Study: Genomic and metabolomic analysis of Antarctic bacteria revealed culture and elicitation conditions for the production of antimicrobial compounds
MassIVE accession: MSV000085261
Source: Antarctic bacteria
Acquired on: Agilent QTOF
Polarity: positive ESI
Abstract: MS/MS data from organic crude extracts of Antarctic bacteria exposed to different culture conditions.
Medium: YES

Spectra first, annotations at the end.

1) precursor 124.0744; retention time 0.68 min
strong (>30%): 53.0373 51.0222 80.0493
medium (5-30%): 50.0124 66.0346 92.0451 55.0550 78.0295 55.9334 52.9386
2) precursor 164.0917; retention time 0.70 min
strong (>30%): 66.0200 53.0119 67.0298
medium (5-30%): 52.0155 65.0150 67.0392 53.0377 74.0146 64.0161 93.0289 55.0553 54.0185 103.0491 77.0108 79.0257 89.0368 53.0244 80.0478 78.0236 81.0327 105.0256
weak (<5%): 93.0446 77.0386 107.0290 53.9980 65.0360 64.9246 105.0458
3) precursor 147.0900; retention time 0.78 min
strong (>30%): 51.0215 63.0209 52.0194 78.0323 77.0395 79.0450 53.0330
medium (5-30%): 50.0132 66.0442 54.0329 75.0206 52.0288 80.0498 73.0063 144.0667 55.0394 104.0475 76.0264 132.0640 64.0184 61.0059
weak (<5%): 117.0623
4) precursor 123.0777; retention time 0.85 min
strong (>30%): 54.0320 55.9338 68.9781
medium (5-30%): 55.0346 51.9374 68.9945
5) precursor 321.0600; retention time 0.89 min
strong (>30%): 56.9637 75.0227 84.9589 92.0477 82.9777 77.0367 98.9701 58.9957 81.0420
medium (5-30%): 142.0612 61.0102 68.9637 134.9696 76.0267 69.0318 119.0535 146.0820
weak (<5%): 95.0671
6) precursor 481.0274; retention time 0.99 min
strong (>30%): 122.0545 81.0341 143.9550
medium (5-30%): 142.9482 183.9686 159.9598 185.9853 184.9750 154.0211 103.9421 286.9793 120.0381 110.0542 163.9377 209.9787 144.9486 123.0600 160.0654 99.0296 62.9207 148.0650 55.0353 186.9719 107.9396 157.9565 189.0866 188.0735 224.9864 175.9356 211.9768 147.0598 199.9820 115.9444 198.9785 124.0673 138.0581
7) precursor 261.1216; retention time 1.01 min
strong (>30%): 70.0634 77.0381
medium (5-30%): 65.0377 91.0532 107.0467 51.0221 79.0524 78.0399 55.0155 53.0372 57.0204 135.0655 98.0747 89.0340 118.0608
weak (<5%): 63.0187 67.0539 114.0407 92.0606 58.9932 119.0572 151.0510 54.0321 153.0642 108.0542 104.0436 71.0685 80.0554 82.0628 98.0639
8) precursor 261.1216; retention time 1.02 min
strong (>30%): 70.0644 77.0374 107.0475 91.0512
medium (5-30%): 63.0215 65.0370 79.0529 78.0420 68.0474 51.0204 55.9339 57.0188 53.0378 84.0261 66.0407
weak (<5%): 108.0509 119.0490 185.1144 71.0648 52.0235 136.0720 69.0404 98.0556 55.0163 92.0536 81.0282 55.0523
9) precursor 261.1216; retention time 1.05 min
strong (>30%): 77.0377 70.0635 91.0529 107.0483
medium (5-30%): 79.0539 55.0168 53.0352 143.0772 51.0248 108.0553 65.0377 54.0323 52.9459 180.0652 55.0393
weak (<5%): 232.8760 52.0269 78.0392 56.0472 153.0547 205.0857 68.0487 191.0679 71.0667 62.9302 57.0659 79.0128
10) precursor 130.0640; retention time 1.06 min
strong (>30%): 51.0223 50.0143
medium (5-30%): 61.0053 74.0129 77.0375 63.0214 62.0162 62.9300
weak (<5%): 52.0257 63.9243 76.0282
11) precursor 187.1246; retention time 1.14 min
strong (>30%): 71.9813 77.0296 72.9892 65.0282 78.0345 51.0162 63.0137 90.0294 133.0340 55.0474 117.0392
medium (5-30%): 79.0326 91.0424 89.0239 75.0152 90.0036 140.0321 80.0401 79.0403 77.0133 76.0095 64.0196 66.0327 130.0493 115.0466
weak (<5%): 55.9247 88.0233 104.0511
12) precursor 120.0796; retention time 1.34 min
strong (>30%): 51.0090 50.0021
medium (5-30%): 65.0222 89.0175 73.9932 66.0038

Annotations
1 (124.0744): C7H10NO+; most likely C7H9NO as [M+H]+. No structure assigned. Likely class: Pyridines and derivatives.
Peak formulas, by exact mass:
51.0222 = C4H3+
53.0373 = C4H5+
55.0550 = C4H7+
66.0346 = C4H4N+
80.0493 = C5H6N+
2 (164.0917): C7H10N5+; most likely C7H9N5 as [M+H]+. No structure assigned.
Structure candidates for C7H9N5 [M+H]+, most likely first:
0.43 6-dimethylaminopurine, CN(C)c1ncnc2nc[nH]c12
0.05 N,N-dimethylpurin-4-amine, CN(C)C12N=CN=CC1=NC=N2
0.52 other
Peak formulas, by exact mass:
53.0119 = C2HN2+
53.0377 = C4H5+
55.0553 = C4H7+
67.0298 = C3H3N2+
80.0478 = C5H6N+
93.0446 = C5H5N2+
3 (147.0900): Composition C9H11N2+; not identified further.
Structure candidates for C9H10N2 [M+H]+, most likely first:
0.20 Dimethylbenzimidazole, Cc1cc2nc[nH]c2cc1C
0.03 6-methyl-1,6-dihydrocyclohepta[d]imidazole, CC1C=Cc2nc[nH]c2C=C1
0.77 other
Peak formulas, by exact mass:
51.0215 = C4H3+
52.0194 = C3H2N+
54.0329 = C3H4N+
64.0184 = C4H2N+
77.0395 = C6H5+
78.0323 = C5H4N+
80.0498 = C5H6N+
104.0475 = C7H6N+
4 (123.0777): Not annotated.
5 (321.0600): No annotation.
6 (481.0274): Not annotated.
7 (261.1216): cyclo(tyrosyl-prolyl), O=C1NC(Cc2ccc(O)cc2)C(=O)N2CCCC12 or a close isomer (C14H16N2O3, [M+H]+). Likely class: Carboxylic acids and derivatives.
Structure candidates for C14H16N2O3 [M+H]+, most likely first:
0.90 cyclo(tyrosyl-prolyl), O=C1NC(Cc2ccc(O)cc2)C(=O)N2CCCC12
0.10 other
Peak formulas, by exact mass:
51.0221 = C4H3+
53.0372 = C4H5+
65.0377 = C5H5+
70.0634 = C4H8N+
77.0381 = C6H5+
79.0524 = C6H7+
89.0340 = C2H5N2O2+
91.0532 = C7H7+
8 (261.1216): cyclo(tyrosyl-prolyl), O=C1NC(Cc2ccc(O)cc2)C(=O)N2CCCC12 or a close isomer (C14H16N2O3, [M+H]+).
Structure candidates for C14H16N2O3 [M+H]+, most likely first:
0.92 cyclo(tyrosyl-prolyl), O=C1NC(Cc2ccc(O)cc2)C(=O)N2CCCC12
0.08 other
Peak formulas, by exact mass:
53.0378 = C4H5+
63.0215 = C5H3+
65.0370 = C5H5+
70.0644 = C4H8N+
77.0374 = C6H5+
79.0529 = C6H7+
91.0512 = C2H7N2O2+
107.0475 = C7H7O+
119.0490 = C8H7O+
9 (261.1216): cyclo(tyrosyl-prolyl), O=C1NC(Cc2ccc(O)cc2)C(=O)N2CCCC12 or a close isomer (C14H16N2O3, [M+H]+).
Structure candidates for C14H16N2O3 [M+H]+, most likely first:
0.91 cyclo(tyrosyl-prolyl), O=C1NC(Cc2ccc(O)cc2)C(=O)N2CCCC12
0.09 other
Peak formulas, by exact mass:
54.0323 = C3H4N+
55.0168 = C3H3O+
65.0377 = C5H5+
70.0635 = C4H8N+
77.0377 = C6H5+
79.0539 = C6H7+
91.0529 = C7H7+
107.0483 = C7H7O+
180.0652 = C9H10NO3+
10 (130.0640): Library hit: Quinoline; C9H7N; [M+H]+; c12ccccc1nccc2.
Peak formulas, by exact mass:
51.0223 = C4H3+
63.0214 = C5H3+
77.0375 = C6H5+ phenyl
11 (187.1246): Not annotated.
12 (120.0796): Composition C8H10N+; not identified further.
Peak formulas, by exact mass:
50.0021 = C3N+
